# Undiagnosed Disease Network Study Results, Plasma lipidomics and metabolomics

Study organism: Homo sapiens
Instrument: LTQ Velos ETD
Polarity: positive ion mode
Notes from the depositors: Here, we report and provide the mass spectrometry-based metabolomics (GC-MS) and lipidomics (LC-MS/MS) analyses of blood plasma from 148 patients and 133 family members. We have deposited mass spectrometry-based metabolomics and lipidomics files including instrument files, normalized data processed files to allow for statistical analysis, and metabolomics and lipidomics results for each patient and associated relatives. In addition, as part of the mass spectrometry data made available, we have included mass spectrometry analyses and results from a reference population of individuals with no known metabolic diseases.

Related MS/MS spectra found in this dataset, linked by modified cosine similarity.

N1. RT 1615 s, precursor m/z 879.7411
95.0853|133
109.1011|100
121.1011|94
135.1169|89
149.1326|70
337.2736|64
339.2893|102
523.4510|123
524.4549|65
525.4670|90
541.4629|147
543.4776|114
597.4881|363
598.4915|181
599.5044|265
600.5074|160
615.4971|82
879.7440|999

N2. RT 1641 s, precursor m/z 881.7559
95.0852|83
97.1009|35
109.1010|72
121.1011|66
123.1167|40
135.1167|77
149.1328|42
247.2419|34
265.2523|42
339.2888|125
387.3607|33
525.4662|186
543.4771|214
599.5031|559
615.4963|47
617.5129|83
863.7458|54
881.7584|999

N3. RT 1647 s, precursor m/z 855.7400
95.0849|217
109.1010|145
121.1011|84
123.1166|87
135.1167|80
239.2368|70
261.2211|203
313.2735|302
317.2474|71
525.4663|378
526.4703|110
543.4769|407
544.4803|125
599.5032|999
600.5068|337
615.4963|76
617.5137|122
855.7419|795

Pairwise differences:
N2 - N1: 2.0147 (+H2)
N1 - N3: 24.0012 (+C2)

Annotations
N1: C57H99O6+; most likely C57H98O6 as [M+H]+. No structure assigned. Class: Glycerolipids.
N2: C57H101O6+; most likely C57H100O6 as [M+H]+. No structure assigned. Class: Glycerolipids.
N3: C55H99O6+; most likely C55H98O6 as [M+H]+. No structure assigned.
